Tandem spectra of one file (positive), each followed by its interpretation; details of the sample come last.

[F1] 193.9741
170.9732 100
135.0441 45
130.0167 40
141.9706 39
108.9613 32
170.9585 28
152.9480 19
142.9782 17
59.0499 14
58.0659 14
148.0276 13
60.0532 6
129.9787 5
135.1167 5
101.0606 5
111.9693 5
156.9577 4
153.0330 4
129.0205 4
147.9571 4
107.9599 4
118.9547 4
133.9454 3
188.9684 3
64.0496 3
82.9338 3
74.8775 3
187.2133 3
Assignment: No annotation. Elutes at 1376 s.

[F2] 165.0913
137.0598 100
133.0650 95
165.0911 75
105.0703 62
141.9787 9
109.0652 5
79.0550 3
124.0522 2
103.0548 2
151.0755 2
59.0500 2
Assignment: Ion formula C10H13O2+; adduct and structure open. Likely class: Phenols. Confidence 1.00. Elutes at 1376 s.
Peaks:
  m/z 165.0911 precursor
  m/z 137.0598 C8H9O2+ loss of C2H4
  m/z 133.0650 C9H9O+ loss of CH4O
  m/z 109.0652 C7H9O+ loss of C3H4O
  m/z 105.0703 C8H9+ loss of C2H4O2

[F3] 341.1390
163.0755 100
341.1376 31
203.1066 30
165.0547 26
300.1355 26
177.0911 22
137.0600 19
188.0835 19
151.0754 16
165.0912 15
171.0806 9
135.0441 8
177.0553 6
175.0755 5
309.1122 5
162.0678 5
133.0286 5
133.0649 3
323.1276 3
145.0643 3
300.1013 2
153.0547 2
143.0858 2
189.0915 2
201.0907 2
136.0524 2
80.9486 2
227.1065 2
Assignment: Ion formula C20H21O5+; adduct and structure open. Confidence 1.00. Elutes at 1377 s.
Peaks:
  m/z 341.1376 precursor
  m/z 309.1122 C19H17O4+ loss of CH4O
  m/z 300.1355 C18H20O4+•
  m/z 203.1066 C13H15O2+ loss of C7H6O3
  m/z 188.0835 C12H12O2+•
  m/z 177.0911 C11H13O2+ loss of C9H8O3
  m/z 177.0553 C10H9O3+ loss of C10H12O2
  m/z 175.0755 C11H11O2+ loss of C9H10O3
  m/z 171.0806 C12H11O+ loss of C8H10O4
  m/z 165.0912 C10H13O2+ loss of C10H8O3
  m/z 165.0547 C9H9O3+ loss of C11H12O2
  m/z 163.0755 C10H11O2+ loss of C10H10O3
  m/z 151.0754 C9H11O2+ loss of C11H10O3
  m/z 137.0600 C8H9O2+
  m/z 135.0441 C8H7O2+
  m/z 133.0286 C8H5O2+

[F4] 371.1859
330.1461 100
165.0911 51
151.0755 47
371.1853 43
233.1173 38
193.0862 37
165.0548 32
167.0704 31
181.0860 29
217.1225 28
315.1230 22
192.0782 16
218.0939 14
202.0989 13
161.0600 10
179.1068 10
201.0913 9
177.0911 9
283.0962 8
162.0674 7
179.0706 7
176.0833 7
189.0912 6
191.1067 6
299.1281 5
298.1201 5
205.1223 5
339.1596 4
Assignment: Ion formula C22H27O5+; adduct and structure open. Confidence 1.00. Elutes at 1379 s.
Peaks:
  m/z 371.1853 precursor
  m/z 339.1596 C21H23O4+ loss of CH4O
  m/z 330.1461 C19H22O5+•
  m/z 315.1230 C18H19O5+ loss of C4H8
  m/z 299.1281 C18H19O4+ loss of C4H8O
  m/z 283.0962 C17H15O4+ loss of C5H12O
  m/z 233.1173 C14H17O3+ loss of C8H10O2
  m/z 218.0939 C13H14O3+•
  m/z 217.1225 C14H17O2+ loss of C8H10O3
  m/z 205.1223 C13H17O2+ loss of C9H10O3
  m/z 202.0989 C13H14O2+•
  m/z 201.0913 C13H13O2+ loss of C9H14O3
  m/z 193.0862 C11H13O3+ loss of C11H14O2
  m/z 192.0782 C11H12O3+•
  m/z 191.1067 C12H15O2+ loss of C10H12O3
  m/z 189.0912 C12H13O2+ loss of C10H14O3
  m/z 181.0860 C10H13O3+ loss of C12H14O2
  m/z 179.1068 C11H15O2+ loss of C11H12O3
  m/z 179.0706 C10H11O3+ loss of C12H16O2
  m/z 177.0911 C11H13O2+ loss of C11H14O3
  m/z 167.0704 C9H11O3+
  m/z 165.0911 C10H13O2+
  m/z 165.0548 C9H9O3+
  m/z 161.0600 C10H9O2+
  m/z 151.0755 C9H11O2+

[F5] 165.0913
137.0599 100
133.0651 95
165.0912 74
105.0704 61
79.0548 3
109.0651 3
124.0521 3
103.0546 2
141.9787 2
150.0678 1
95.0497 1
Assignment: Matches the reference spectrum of Isoeugenol. Formula C10H12O2, ion [M+H]+, structure c1(C=CC)ccc(O)c(OC)c1. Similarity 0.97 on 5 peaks. Possibly an in-source product of F4. Elutes at 1382 s.
Peaks:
  m/z 165.0912 precursor
  m/z 137.0599 C8H9O2+ loss of C2H4
  m/z 133.0651 C9H9O+ loss of CH4O
  m/z 109.0651 C7H9O+ loss of C3H4O
  m/z 105.0704 C8H9+ loss of C2H4O2

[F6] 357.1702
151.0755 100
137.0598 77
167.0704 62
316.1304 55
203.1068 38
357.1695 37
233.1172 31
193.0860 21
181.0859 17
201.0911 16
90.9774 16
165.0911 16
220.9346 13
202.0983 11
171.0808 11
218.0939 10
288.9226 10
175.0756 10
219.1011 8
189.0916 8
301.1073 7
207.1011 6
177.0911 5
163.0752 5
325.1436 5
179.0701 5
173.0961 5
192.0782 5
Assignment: Ion formula C21H25O5+; adduct and structure open. Confidence 1.00. Elutes at 1383 s.
Peaks:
  m/z 357.1695 precursor
  m/z 325.1436 C20H21O4+ loss of CH4O
  m/z 316.1304 C18H20O5+•
  m/z 301.1073 C17H17O5+ loss of C4H8
  m/z 233.1172 C14H17O3+ loss of C7H8O2
  m/z 219.1011 C13H15O3+ loss of C8H10O2
  m/z 218.0939 C13H14O3+•
  m/z 207.1011 C12H15O3+ loss of C9H10O2
  m/z 203.1068 C13H15O2+ loss of C8H10O3
  m/z 202.0983 C13H14O2+•
  m/z 201.0911 C13H13O2+ loss of C8H12O3
  m/z 193.0860 C11H13O3+ loss of C10H12O2
  m/z 189.0916 C12H13O2+ loss of C9H12O3
  m/z 181.0859 C10H13O3+ loss of C11H12O2
  m/z 179.0701 C10H11O3+ loss of C11H14O2
  m/z 177.0911 C11H13O2+ loss of C10H12O3
  m/z 175.0756 C11H11O2+ loss of C10H14O3
  m/z 173.0961 C12H13O+ loss of C9H12O4
  m/z 171.0808 C12H11O+ loss of C9H14O4
  m/z 167.0704 C9H11O3+ loss of C12H14O2
  m/z 165.0911 C10H13O2+ loss of C11H12O3
  m/z 163.0752 C10H11O2+ loss of C11H14O3
  m/z 151.0755 C9H11O2+
  m/z 137.0598 C8H9O2+

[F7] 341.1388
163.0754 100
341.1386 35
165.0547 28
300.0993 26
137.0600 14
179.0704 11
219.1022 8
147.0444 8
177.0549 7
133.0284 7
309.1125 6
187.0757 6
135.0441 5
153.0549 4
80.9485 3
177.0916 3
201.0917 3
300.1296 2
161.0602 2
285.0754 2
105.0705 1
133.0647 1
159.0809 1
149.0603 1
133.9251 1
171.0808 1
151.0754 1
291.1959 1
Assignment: Ion formula C20H21O5+; adduct and structure open. Confidence 1.00. Elutes at 1384 s.
Peaks:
  m/z 341.1386 precursor
  m/z 309.1125 C19H17O4+ loss of CH4O
  m/z 300.0993 C17H16O5+•
  m/z 219.1022 C13H15O3+ loss of C7H6O2
  m/z 187.0757 C12H11O2+ loss of C8H10O3
  m/z 179.0704 C10H11O3+ loss of C10H10O2
  m/z 177.0549 C10H9O3+ loss of C10H12O2
  m/z 165.0547 C9H9O3+ loss of C11H12O2
  m/z 163.0754 C10H11O2+ loss of C10H10O3
  m/z 147.0444 C9H7O2+ loss of C11H14O3
  m/z 137.0600 C8H9O2+
  m/z 135.0441 C8H7O2+
  m/z 133.0284 C8H5O2+

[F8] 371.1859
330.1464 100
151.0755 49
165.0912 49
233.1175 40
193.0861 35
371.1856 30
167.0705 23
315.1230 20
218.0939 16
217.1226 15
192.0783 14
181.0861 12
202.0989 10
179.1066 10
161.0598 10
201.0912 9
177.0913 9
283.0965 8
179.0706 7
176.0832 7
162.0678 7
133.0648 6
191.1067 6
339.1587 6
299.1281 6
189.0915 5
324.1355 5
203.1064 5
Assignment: Ion formula C22H27O5+; adduct and structure open. Confidence 1.00. Elutes at 1384 s.
Peaks:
  m/z 371.1856 precursor
  m/z 330.1464 C19H22O5+•
  m/z 315.1230 C18H19O5+ loss of C4H8
  m/z 299.1281 C18H19O4+ loss of C4H8O
  m/z 283.0965 C17H15O4+ loss of C5H12O
  m/z 233.1175 C14H17O3+ loss of C8H10O2
  m/z 218.0939 C13H14O3+•
  m/z 217.1226 C14H17O2+ loss of C8H10O3
  m/z 203.1064 C13H15O2+ loss of C9H12O3
  m/z 202.0989 C13H14O2+•
  m/z 201.0912 C13H13O2+ loss of C9H14O3
  m/z 193.0861 C11H13O3+ loss of C11H14O2
  m/z 192.0783 C11H12O3+•
  m/z 191.1067 C12H15O2+ loss of C10H12O3
  m/z 189.0915 C12H13O2+ loss of C10H14O3
  m/z 181.0861 C10H13O3+ loss of C12H14O2
  m/z 179.1066 C11H15O2+ loss of C11H12O3
  m/z 179.0706 C10H11O3+ loss of C12H16O2
  m/z 177.0913 C11H13O2+ loss of C11H14O3
  m/z 167.0705 C9H11O3+
  m/z 165.0912 C10H13O2+
  m/z 161.0598 C10H9O2+
  m/z 151.0755 C9H11O2+
  m/z 133.0648 C9H9O+

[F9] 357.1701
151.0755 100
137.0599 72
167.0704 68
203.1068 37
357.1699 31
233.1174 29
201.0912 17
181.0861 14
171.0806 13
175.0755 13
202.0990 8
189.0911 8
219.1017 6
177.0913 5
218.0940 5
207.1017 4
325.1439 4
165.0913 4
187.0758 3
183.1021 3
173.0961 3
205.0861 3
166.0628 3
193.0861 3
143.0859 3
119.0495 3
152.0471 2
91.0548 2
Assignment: Ion formula C21H25O5+; adduct and structure open. Confidence 1.00. Elutes at 1388 s.
Peaks:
  m/z 357.1699 precursor
  m/z 233.1174 C14H17O3+ loss of C7H8O2
  m/z 219.1017 C13H15O3+ loss of C8H10O2
  m/z 207.1017 C12H15O3+ loss of C9H10O2
  m/z 203.1068 C13H15O2+ loss of C8H10O3
  m/z 201.0912 C13H13O2+ loss of C8H12O3
  m/z 189.0911 C12H13O2+ loss of C9H12O3
  m/z 181.0861 C10H13O3+ loss of C11H12O2
  m/z 177.0913 C11H13O2+ loss of C10H12O3
  m/z 175.0755 C11H11O2+ loss of C10H14O3
  m/z 171.0806 C12H11O+ loss of C9H14O4
  m/z 167.0704 C9H11O3+ loss of C12H14O2
  m/z 151.0755 C9H11O2+
  m/z 137.0599 C8H9O2+

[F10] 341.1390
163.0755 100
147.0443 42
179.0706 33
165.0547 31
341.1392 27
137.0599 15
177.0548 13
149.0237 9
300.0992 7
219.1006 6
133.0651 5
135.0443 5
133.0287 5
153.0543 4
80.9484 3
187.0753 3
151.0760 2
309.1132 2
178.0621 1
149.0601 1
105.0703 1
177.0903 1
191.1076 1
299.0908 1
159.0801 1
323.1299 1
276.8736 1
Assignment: Ion formula C20H21O5+; adduct and structure open. Confidence 1.00. Elutes at 1389 s.
Peaks:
  m/z 341.1392 precursor
  m/z 179.0706 C10H11O3+ loss of C10H10O2
  m/z 177.0548 C10H9O3+ loss of C10H12O2
  m/z 165.0547 C9H9O3+ loss of C11H12O2
  m/z 163.0755 C10H11O2+ loss of C10H10O3
  m/z 153.0543 C8H9O3+ loss of C12H12O2
  m/z 149.0237 C8H5O3+ loss of C12H16O2
  m/z 147.0443 C9H7O2+ loss of C11H14O3
  m/z 137.0599 C8H9O2+
  m/z 135.0443 C8H7O2+
  m/z 133.0651 C9H9O+
  m/z 133.0287 C8H5O2+

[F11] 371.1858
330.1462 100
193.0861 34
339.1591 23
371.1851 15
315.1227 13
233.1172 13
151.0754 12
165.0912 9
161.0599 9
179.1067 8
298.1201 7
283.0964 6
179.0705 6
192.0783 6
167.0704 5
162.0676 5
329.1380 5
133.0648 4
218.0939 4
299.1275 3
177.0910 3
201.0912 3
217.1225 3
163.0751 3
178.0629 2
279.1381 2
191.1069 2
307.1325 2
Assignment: Ion formula C22H27O5+; adduct and structure open. Confidence 1.00. Elutes at 1390 s.
Peaks:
  m/z 371.1851 precursor
  m/z 339.1591 C21H23O4+ loss of CH4O
  m/z 330.1462 C19H22O5+•
  m/z 315.1227 C18H19O5+ loss of C4H8
  m/z 283.0964 C17H15O4+ loss of C5H12O
  m/z 233.1172 C14H17O3+ loss of C8H10O2
  m/z 193.0861 C11H13O3+ loss of C11H14O2
  m/z 179.1067 C11H15O2+ loss of C11H12O3
  m/z 179.0705 C10H11O3+ loss of C12H16O2
  m/z 167.0704 C9H11O3+
  m/z 165.0912 C10H13O2+
  m/z 161.0599 C10H9O2+
  m/z 151.0754 C9H11O2+
  m/z 133.0648 C9H9O+

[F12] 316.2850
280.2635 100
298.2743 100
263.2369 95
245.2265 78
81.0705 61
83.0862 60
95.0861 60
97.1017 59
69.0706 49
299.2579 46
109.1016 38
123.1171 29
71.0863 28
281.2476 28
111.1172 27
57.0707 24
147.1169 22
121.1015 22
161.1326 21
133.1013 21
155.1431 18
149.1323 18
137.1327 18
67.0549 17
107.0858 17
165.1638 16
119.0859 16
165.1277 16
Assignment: Ion formula C18H38NO3+; adduct and structure open. Confidence 1.00. Elutes at 1392 s.
Peaks:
  m/z 299.2579 C18H35O3+ loss of NH3
  m/z 298.2743 C18H36NO2+ loss of H2O
  m/z 281.2476 C18H33O2+ loss of H2O + NH3
  m/z 280.2635 C18H34NO+ loss of 2 H2O
  m/z 263.2369 C18H31O+ loss of 2 H2O + NH3
  m/z 245.2265 C18H29+ loss of H9NO3
  m/z 165.1638 C12H21+ loss of C6H17NO3
  m/z 165.1277 C11H17O+ loss of C7H21NO2
  m/z 161.1326 C12H17+ loss of C6H21NO3
  m/z 155.1431 C10H19O+ loss of C8H19NO2
  m/z 149.1323 C11H17+ loss of C7H21NO3
  m/z 147.1169 C11H15+ loss of C7H23NO3
  m/z 137.1327 C10H17+ loss of C8H21NO3
  m/z 133.1013 C10H13+ loss of C8H25NO3
  m/z 123.1171 C9H15+ loss of C9H23NO3
  m/z 121.1015 C9H13+ loss of C9H25NO3
  m/z 119.0859 C9H11+ loss of C9H27NO3
  m/z 111.1172 C8H15+
  m/z 109.1016 C8H13+
  m/z 107.0858 C8H11+
  m/z 97.1017 C7H13+
  m/z 95.0861 C7H11+
  m/z 83.0862 C6H11+
  m/z 81.0705 C6H9+
  m/z 71.0863 C5H11+
  m/z 69.0706 C5H9+
  m/z 67.0549 C5H7+
  m/z 57.0707 C4H9+

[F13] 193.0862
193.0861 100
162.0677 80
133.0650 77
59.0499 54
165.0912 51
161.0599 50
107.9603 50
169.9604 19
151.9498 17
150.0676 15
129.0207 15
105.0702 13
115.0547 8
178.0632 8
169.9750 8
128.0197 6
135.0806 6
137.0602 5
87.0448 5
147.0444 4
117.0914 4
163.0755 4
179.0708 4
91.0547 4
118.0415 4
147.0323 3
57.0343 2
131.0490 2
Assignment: Ion formula C11H13O3+; adduct and structure open. Confidence 1.00. Elutes at 1392 s.
Peaks:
  m/z 193.0861 precursor
  m/z 179.0708 C10H11O3+ loss of CH2
  m/z 165.0912 C10H13O2+ loss of CO
  m/z 163.0755 C10H11O2+ loss of CH2O
  m/z 162.0677 C10H10O2+•
  m/z 161.0599 C10H9O2+ loss of CH4O
  m/z 150.0676 C9H10O2+•
  m/z 147.0444 C9H7O2+ loss of C2H6O
  m/z 137.0602 C8H9O2+ loss of C3H4O
  m/z 135.0806 C9H11O+ loss of C2H2O2
  m/z 133.0650 C9H9O+ loss of C2H4O2
  m/z 115.0547 C9H7+ loss of C2H6O3
  m/z 105.0702 C8H9+ loss of C3H4O3
  m/z 91.0547 C7H7+ loss of C4H6O3
  m/z 87.0448 C4H7O2+ loss of C7H6O
  m/z 59.0499 C3H7O+ loss of C8H6O2

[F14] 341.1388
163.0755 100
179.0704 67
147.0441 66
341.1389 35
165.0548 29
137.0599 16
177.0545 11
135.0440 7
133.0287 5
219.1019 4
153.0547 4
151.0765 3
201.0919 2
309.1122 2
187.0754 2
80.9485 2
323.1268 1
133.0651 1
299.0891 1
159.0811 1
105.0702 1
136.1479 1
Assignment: Ion formula C20H21O5+; adduct and structure open. Confidence 1.00. Elutes at 1395 s.
Peaks:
  m/z 341.1389 precursor
  m/z 219.1019 C13H15O3+ loss of C7H6O2
  m/z 179.0704 C10H11O3+ loss of C10H10O2
  m/z 177.0545 C10H9O3+ loss of C10H12O2
  m/z 165.0548 C9H9O3+ loss of C11H12O2
  m/z 163.0755 C10H11O2+ loss of C10H10O3
  m/z 153.0547 C8H9O3+ loss of C12H12O2
  m/z 147.0441 C9H7O2+ loss of C11H14O3
  m/z 137.0599 C8H9O2+
  m/z 135.0440 C8H7O2+
  m/z 133.0287 C8H5O2+

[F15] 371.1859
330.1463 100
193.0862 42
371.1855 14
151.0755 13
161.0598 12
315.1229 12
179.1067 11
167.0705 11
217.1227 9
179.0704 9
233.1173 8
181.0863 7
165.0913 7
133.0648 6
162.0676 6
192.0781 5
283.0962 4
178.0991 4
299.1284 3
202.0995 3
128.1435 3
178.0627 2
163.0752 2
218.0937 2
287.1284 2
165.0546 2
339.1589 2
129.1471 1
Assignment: Ion formula C22H27O5+; adduct and structure open. Confidence 1.00. Elutes at 1396 s.
Peaks:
  m/z 371.1855 precursor
  m/z 330.1463 C19H22O5+•
  m/z 315.1229 C18H19O5+ loss of C4H8
  m/z 283.0962 C17H15O4+ loss of C5H12O
  m/z 233.1173 C14H17O3+ loss of C8H10O2
  m/z 217.1227 C14H17O2+ loss of C8H10O3
  m/z 193.0862 C11H13O3+ loss of C11H14O2
  m/z 181.0863 C10H13O3+ loss of C12H14O2
  m/z 179.1067 C11H15O2+ loss of C11H12O3
  m/z 179.0704 C10H11O3+ loss of C12H16O2
  m/z 167.0705 C9H11O3+
  m/z 165.0913 C10H13O2+
  m/z 161.0598 C10H9O2+
  m/z 151.0755 C9H11O2+
  m/z 133.0648 C9H9O+

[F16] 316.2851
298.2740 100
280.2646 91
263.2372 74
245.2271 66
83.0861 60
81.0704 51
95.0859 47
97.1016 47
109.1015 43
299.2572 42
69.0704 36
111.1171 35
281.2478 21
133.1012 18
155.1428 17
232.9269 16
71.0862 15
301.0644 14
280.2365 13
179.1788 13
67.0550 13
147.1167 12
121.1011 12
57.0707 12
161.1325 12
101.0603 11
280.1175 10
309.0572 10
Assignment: Ion formula C18H38NO3+; adduct and structure open. Confidence 1.00. Elutes at 1398 s.
Peaks:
  m/z 298.2740 C18H36NO2+ loss of H2O
  m/z 281.2478 C18H33O2+ loss of H2O + NH3
  m/z 280.2646 C18H34NO+ loss of 2 H2O
  m/z 263.2372 C18H31O+ loss of 2 H2O + NH3
  m/z 245.2271 C18H29+ loss of H9NO3
  m/z 161.1325 C12H17+ loss of C6H21NO3
  m/z 155.1428 C10H19O+ loss of C8H19NO2
  m/z 147.1167 C11H15+ loss of C7H23NO3
  m/z 133.1012 C10H13+ loss of C8H25NO3
  m/z 121.1011 C9H13+ loss of C9H25NO3
  m/z 111.1171 C8H15+
  m/z 109.1015 C8H13+
  m/z 101.0603 C5H9O2+
  m/z 97.1016 C7H13+
  m/z 95.0859 C7H11+
  m/z 83.0861 C6H11+
  m/z 81.0704 C6H9+
  m/z 71.0862 C5H11+
  m/z 69.0704 C5H9+
  m/z 67.0550 C5H7+
  m/z 57.0707 C4H9+

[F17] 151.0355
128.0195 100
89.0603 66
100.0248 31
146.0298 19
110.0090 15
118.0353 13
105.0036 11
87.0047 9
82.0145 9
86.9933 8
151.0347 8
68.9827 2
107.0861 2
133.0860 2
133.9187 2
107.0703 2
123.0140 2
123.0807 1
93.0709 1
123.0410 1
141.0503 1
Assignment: Not annotated. Elutes at 1402 s.

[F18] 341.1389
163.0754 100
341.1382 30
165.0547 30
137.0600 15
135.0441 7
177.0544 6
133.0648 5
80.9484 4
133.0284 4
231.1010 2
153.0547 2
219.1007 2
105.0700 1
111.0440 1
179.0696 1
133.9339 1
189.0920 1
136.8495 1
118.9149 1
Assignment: Ion formula C20H21O5+; adduct and structure open. Confidence 1.00. Elutes at 1404 s.
Peaks:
  m/z 341.1382 precursor
  m/z 177.0544 C10H9O3+ loss of C10H12O2
  m/z 165.0547 C9H9O3+ loss of C11H12O2
  m/z 163.0754 C10H11O2+ loss of C10H10O3
  m/z 137.0600 C8H9O2+
  m/z 135.0441 C8H7O2+
  m/z 133.0648 C9H9O+

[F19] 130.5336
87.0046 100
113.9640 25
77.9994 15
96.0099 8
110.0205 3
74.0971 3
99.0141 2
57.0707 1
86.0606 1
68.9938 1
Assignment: No annotation. Elutes at 1406 s.

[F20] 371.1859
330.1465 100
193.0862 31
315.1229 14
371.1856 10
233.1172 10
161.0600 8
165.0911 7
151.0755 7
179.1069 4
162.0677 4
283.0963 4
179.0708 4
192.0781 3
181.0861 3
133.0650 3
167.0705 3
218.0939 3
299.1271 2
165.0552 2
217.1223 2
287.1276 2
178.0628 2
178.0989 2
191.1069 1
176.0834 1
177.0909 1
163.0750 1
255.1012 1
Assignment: Ion formula C22H27O5+; adduct and structure open. Confidence 1.00. Elutes at 1414 s.
Peaks:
  m/z 371.1856 precursor
  m/z 330.1465 C19H22O5+•
  m/z 315.1229 C18H19O5+ loss of C4H8
  m/z 233.1172 C14H17O3+ loss of C8H10O2
  m/z 193.0862 C11H13O3+ loss of C11H14O2
  m/z 179.1069 C11H15O2+ loss of C11H12O3
  m/z 165.0911 C10H13O2+
  m/z 161.0600 C10H9O2+
  m/z 151.0755 C9H11O2+

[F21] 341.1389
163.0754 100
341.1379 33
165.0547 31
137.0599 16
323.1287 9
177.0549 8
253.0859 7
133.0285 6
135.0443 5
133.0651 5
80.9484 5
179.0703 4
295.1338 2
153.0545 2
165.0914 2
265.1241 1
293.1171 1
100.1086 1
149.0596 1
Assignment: Ion formula C20H21O5+; adduct and structure open. Confidence 1.00. Elutes at 1418 s.
Peaks:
  m/z 341.1379 precursor
  m/z 323.1287 C20H19O4+ loss of H2O
  m/z 253.0859 C16H13O3+ loss of C4H8O2
  m/z 179.0703 C10H11O3+ loss of C10H10O2
  m/z 177.0549 C10H9O3+ loss of C10H12O2
  m/z 165.0547 C9H9O3+ loss of C11H12O2
  m/z 163.0754 C10H11O2+ loss of C10H10O3
  m/z 137.0599 C8H9O2+
  m/z 135.0443 C8H7O2+
  m/z 133.0651 C9H9O+
  m/z 133.0285 C8H5O2+

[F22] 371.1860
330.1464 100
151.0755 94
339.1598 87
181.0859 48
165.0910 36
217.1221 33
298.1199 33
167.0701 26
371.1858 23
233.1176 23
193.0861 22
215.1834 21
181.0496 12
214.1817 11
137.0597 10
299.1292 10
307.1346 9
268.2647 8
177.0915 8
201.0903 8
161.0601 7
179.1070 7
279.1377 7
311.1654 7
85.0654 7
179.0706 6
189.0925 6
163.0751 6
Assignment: Ion formula C22H27O5+; adduct and structure open. Confidence 0.98. Elutes at 1420 s.
Peaks:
  m/z 371.1858 precursor
  m/z 339.1598 C21H23O4+ loss of CH4O
  m/z 330.1464 C19H22O5+•
  m/z 311.1654 C20H23O3+ loss of C2H4O2
  m/z 299.1292 C18H19O4+ loss of C4H8O
  m/z 298.1199 C18H18O4+•
  m/z 279.1377 C19H19O2+ loss of C3H8O3
  m/z 233.1176 C14H17O3+ loss of C8H10O2
  m/z 217.1221 C14H17O2+ loss of C8H10O3
  m/z 193.0861 C11H13O3+ loss of C11H14O2
  m/z 181.0859 C10H13O3+ loss of C12H14O2
  m/z 181.0496 C9H9O4+ loss of C13H18O
  m/z 179.1070 C11H15O2+ loss of C11H12O3
  m/z 179.0706 C10H11O3+ loss of C12H16O2
  m/z 177.0915 C11H13O2+ loss of C11H14O3
  m/z 167.0701 C9H11O3+
  m/z 165.0910 C10H13O2+
  m/z 163.0751 C10H11O2+
  m/z 161.0601 C10H9O2+
  m/z 151.0755 C9H11O2+
  m/z 137.0597 C8H9O2+
  m/z 85.0654 C5H9O+

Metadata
Organism: Piper nigrum
Acquired on: Q Exactive
Material: leaf
Project: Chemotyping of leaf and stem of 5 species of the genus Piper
Tags: piper
